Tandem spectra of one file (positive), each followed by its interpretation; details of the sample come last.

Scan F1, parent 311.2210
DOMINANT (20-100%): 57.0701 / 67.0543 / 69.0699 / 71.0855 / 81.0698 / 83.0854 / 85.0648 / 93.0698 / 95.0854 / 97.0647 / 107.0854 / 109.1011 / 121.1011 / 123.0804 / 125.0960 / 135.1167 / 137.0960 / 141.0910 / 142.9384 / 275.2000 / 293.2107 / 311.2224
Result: Composition C18H31O4+; not identified further. Elutes at 354 s.
Assigned peaks: m/z 311.2224 C18H31O4+ (precursor); m/z 293.2107 C18H29O3+; m/z 275.2000 C18H27O2+; m/z 141.0910 C8H13O2+; m/z 137.0960 C9H13O+; m/z 135.1167 C10H15+; m/z 125.0960 C8H13O+; m/z 123.0804 C8H11O+; m/z 121.1011 C9H13+; m/z 109.1011 C8H13+; m/z 107.0854 C8H11+; m/z 97.0647 C6H9O+; m/z 95.0854 C7H11+; m/z 93.0698 C7H9+; m/z 85.0648 C5H9O+; m/z 83.0854 C6H11+; m/z 81.0698 C6H9+; m/z 71.0855 C5H11+; m/z 69.0699 C5H9+; m/z 67.0543 C5H7+; m/z 57.0701 C4H9+

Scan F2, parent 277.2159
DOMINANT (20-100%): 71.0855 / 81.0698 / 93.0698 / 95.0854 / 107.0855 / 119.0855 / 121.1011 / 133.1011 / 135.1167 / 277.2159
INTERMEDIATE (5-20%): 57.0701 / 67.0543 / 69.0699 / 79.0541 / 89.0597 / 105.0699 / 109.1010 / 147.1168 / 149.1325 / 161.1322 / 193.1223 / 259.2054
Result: Composition C18H29O2+; not identified further. Elutes at 356 s.
Assigned peaks: m/z 277.2159 C18H29O2+ (precursor); m/z 259.2054 C18H27O+; m/z 193.1223 C12H17O2+; m/z 161.1322 C12H17+; m/z 149.1325 C11H17+; m/z 147.1168 C11H15+; m/z 135.1167 C10H15+; m/z 133.1011 C10H13+; m/z 121.1011 C9H13+; m/z 119.0855 C9H11+; m/z 109.1010 C8H13+; m/z 107.0855 C8H11+; m/z 105.0699 C8H9+; m/z 95.0854 C7H11+; m/z 93.0698 C7H9+; m/z 81.0698 C6H9+; m/z 79.0541 C6H7+; m/z 71.0855 C5H11+; m/z 69.0699 C5H9+; m/z 67.0543 C5H7+; m/z 57.0701 C4H9+

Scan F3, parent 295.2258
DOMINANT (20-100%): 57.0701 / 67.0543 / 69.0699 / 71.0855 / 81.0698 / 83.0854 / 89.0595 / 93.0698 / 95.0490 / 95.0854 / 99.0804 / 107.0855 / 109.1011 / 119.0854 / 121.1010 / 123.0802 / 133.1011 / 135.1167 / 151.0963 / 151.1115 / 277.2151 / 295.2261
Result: Composition C18H31O3+; not identified further. Elutes at 361 s.
Assigned peaks: m/z 295.2261 C18H31O3+ (precursor); m/z 277.2151 C18H29O2+; m/z 151.1115 C10H15O+; m/z 135.1167 C10H15+; m/z 133.1011 C10H13+; m/z 123.0802 C8H11O+; m/z 121.1010 C9H13+; m/z 119.0854 C9H11+; m/z 109.1011 C8H13+; m/z 107.0855 C8H11+; m/z 99.0804 C6H11O+; m/z 95.0854 C7H11+; m/z 95.0490 C6H7O+; m/z 93.0698 C7H9+; m/z 83.0854 C6H11+; m/z 81.0698 C6H9+; m/z 71.0855 C5H11+; m/z 69.0699 C5H9+; m/z 67.0543 C5H7+; m/z 57.0701 C4H9+

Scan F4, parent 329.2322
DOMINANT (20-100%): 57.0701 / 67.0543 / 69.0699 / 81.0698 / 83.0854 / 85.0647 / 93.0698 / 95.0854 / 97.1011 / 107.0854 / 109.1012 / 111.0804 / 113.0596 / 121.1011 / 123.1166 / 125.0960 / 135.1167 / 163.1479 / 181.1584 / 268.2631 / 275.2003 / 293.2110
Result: Composition C18H33O5+; not identified further. Elutes at 363 s.
Assigned peaks: m/z 293.2110 C18H29O3+; m/z 275.2003 C18H27O2+; m/z 181.1584 C12H21O+; m/z 163.1479 C12H19+; m/z 135.1167 C10H15+; m/z 125.0960 C8H13O+; m/z 123.1166 C9H15+; m/z 121.1011 C9H13+; m/z 113.0596 C6H9O2+; m/z 111.0804 C7H11O+; m/z 109.1012 C8H13+; m/z 107.0854 C8H11+; m/z 97.1011 C7H13+; m/z 95.0854 C7H11+; m/z 93.0698 C7H9+; m/z 85.0647 C5H9O+; m/z 83.0854 C6H11+; m/z 81.0698 C6H9+; m/z 69.0699 C5H9+; m/z 67.0543 C5H7+; m/z 57.0701 C4H9+

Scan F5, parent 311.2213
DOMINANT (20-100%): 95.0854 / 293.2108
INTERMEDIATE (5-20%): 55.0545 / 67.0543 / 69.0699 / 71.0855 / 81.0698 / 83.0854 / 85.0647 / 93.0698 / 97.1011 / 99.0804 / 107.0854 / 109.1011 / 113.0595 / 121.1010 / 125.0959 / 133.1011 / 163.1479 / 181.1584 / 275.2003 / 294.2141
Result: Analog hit: 8-hydroxy-8-(3-octyloxiran-2-yl)octanoic acid | CCCCCCCCC1OC1C(O)CCCCCCC(=O)O | [M+H-H2O]+ | delta +13.9793 | +O -H2. 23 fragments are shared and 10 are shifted. Ion formula C18H31O4+. The scaffold is a hypothesis. Elutes at 364 s.
Assigned peaks: m/z 293.2108 C18H29O3+; m/z 275.2003 C18H27O2+; m/z 125.0959 C8H13O+; m/z 121.1010 C9H13+; m/z 109.1011 C8H13+; m/z 107.0854 C8H11+; m/z 99.0804 C6H11O+; m/z 97.1011 C7H13+; m/z 95.0854 C7H11+; m/z 93.0698 C7H9+; m/z 85.0647 C5H9O+; m/z 83.0854 C6H11+; m/z 81.0698 C6H9+; m/z 71.0855 C5H11+; m/z 69.0699 C5H9+; m/z 67.0543 C5H7+; m/z 55.0545 C4H7+

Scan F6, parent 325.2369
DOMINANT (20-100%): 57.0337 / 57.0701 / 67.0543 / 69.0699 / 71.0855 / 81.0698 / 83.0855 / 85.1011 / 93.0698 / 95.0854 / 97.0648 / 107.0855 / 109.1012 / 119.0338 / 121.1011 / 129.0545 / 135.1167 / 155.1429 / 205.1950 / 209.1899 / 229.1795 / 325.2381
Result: Composition C19H33O4+; not identified further. Elutes at 371 s.
Assigned peaks: m/z 325.2381 C19H33O4+ (precursor); m/z 229.1795 C13H25O3+; m/z 209.1899 C14H25O+; m/z 205.1950 C15H25+; m/z 155.1429 C10H19O+; m/z 135.1167 C10H15+; m/z 129.0545 C6H9O3+; m/z 121.1011 C9H13+; m/z 119.0338 C4H7O4+; m/z 109.1012 C8H13+; m/z 107.0855 C8H11+; m/z 97.0648 C6H9O+; m/z 95.0854 C7H11+; m/z 93.0698 C7H9+; m/z 85.1011 C6H13+; m/z 83.0855 C6H11+; m/z 81.0698 C6H9+; m/z 71.0855 C5H11+; m/z 69.0699 C5H9+; m/z 67.0543 C5H7+; m/z 57.0701 C4H9+; m/z 57.0337 C3H5O+

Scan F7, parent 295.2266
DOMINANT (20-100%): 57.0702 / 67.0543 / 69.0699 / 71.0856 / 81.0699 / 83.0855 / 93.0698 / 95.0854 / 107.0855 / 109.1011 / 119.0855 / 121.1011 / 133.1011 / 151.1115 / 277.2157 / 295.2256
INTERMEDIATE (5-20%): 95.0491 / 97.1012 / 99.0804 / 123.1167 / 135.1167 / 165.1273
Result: Composition C18H31O3+; not identified further. Elutes at 372 s.
Assigned peaks: m/z 295.2256 C18H31O3+ (precursor); m/z 277.2157 C18H29O2+; m/z 165.1273 C11H17O+; m/z 151.1115 C10H15O+; m/z 135.1167 C10H15+; m/z 133.1011 C10H13+; m/z 123.1167 C9H15+; m/z 121.1011 C9H13+; m/z 119.0855 C9H11+; m/z 109.1011 C8H13+; m/z 107.0855 C8H11+; m/z 99.0804 C6H11O+; m/z 97.1012 C7H13+; m/z 95.0854 C7H11+; m/z 95.0491 C6H7O+; m/z 93.0698 C7H9+; m/z 83.0855 C6H11+; m/z 81.0699 C6H9+; m/z 71.0856 C5H11+; m/z 69.0699 C5H9+; m/z 67.0543 C5H7+; m/z 57.0702 C4H9+

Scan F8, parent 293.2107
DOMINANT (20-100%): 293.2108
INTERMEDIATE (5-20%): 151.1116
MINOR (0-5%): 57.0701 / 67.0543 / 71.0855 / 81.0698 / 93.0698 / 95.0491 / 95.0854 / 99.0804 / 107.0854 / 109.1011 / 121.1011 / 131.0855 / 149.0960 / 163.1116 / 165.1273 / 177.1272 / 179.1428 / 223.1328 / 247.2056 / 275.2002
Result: Composition C18H29O3+; not identified further. Elutes at 372 s.
Assigned peaks: m/z 293.2108 C18H29O3+ (precursor); m/z 275.2002 C18H27O2+; m/z 247.2056 C17H27O+; m/z 223.1328 C13H19O3+; m/z 179.1428 C12H19O+; m/z 177.1272 C12H17O+; m/z 165.1273 C11H17O+; m/z 163.1116 C11H15O+; m/z 151.1116 C10H15O+; m/z 149.0960 C10H13O+; m/z 131.0855 C10H11+; m/z 121.1011 C9H13+; m/z 109.1011 C8H13+; m/z 107.0854 C8H11+; m/z 99.0804 C6H11O+; m/z 95.0854 C7H11+; m/z 95.0491 C6H7O+; m/z 93.0698 C7H9+; m/z 81.0698 C6H9+; m/z 71.0855 C5H11+; m/z 67.0543 C5H7+; m/z 57.0701 C4H9+

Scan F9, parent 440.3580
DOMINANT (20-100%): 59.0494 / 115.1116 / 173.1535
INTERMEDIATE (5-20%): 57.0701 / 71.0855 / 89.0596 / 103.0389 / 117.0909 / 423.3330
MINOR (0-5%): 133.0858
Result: C22H50NO7+; most likely C22H46O7 as [M+NH4]+. No structure assigned. Elutes at 372 s.
Chance of each structure for C22H46O7 [M+NH4]+: CCCCOCC(C)OCC(C)OCC(C)OCC(C)OCC(C)OCC(C)O 0.44; CCCCOC(C)COC(C)COC(C)COC(C)COC(C)COC(C)CO 0.14; CC(C)COC(C)COC(C)COC(C)COC(C)COC(C)COC(C)CO 0.05; none of these 0.37
Assigned peaks: m/z 173.1535 C10H21O2+; m/z 133.0858 C6H13O3+; m/z 117.0909 C6H13O2+; m/z 115.1116 C7H15O+; m/z 103.0389 C4H7O3+; m/z 89.0596 C4H9O2+; m/z 71.0855 C5H11+; m/z 59.0494 C3H7O+; m/z 57.0701 C4H9+

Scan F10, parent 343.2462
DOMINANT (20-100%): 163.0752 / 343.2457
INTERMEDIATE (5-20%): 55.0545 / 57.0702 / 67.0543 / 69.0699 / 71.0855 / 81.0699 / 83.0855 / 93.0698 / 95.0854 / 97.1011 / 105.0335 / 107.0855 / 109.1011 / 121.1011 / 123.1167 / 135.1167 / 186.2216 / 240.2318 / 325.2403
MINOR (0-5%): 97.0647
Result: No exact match. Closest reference: FA 18:1;O2 ([M+H-H2O]+ 297.2424), shifted by +46.0055 (+CH2O2). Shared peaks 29, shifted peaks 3. That gives C19H35O5+. The scaffold is a hypothesis. Elutes at 376 s.
Assigned peaks: m/z 343.2457 C19H35O5+ (precursor); m/z 163.0752 C10H11O2+; m/z 135.1167 C10H15+; m/z 123.1167 C9H15+; m/z 121.1011 C9H13+; m/z 109.1011 C8H13+; m/z 107.0855 C8H11+; m/z 97.1011 C7H13+; m/z 97.0647 C6H9O+; m/z 95.0854 C7H11+; m/z 93.0698 C7H9+; m/z 83.0855 C6H11+; m/z 81.0699 C6H9+; m/z 71.0855 C5H11+; m/z 69.0699 C5H9+; m/z 67.0543 C5H7+; m/z 57.0702 C4H9+; m/z 55.0545 C4H7+

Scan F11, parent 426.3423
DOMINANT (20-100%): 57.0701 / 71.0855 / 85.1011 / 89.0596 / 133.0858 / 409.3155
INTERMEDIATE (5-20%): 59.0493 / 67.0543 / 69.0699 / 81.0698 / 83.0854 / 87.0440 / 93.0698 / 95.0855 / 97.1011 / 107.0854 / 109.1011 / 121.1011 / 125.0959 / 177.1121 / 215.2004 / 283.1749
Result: C21H48NO7+; most likely C21H44O7 as [M+NH4]+. No structure assigned. Elutes at 376 s.
Chance of each structure for C21H44O7 [M+NH4]+: CCCCCCCCCOCCOCCOCCOCCOCCOCCO 0.30; none of these 0.70
Assigned peaks: m/z 409.3155 C21H45O7+; m/z 283.1749 C12H27O7+; m/z 215.2004 C13H27O2+; m/z 177.1121 C8H17O4+; m/z 133.0858 C6H13O3+; m/z 125.0959 C8H13O+; m/z 121.1011 C9H13+; m/z 109.1011 C8H13+; m/z 107.0854 C8H11+; m/z 97.1011 C7H13+; m/z 95.0855 C7H11+; m/z 93.0698 C7H9+; m/z 89.0596 C4H9O2+; m/z 87.0440 C4H7O2+; m/z 85.1011 C6H13+; m/z 83.0854 C6H11+; m/z 81.0698 C6H9+; m/z 71.0855 C5H11+; m/z 69.0699 C5H9+; m/z 67.0543 C5H7+; m/z 59.0493 C3H7O+; m/z 57.0701 C4H9+

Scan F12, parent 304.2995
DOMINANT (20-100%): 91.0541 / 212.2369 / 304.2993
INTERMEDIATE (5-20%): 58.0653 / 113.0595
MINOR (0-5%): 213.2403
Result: Composition C21H38N+; not identified further. Elutes at 379 s.
Assigned peaks: m/z 304.2993 C21H38N+ (precursor); m/z 212.2369 C14H30N+; m/z 91.0541 C7H7+; m/z 58.0653 C3H8N+

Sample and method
Instrument: Q Exactive
Run type: pooled QC
Method: C18 positive ESI Q Exactive Plus
Title: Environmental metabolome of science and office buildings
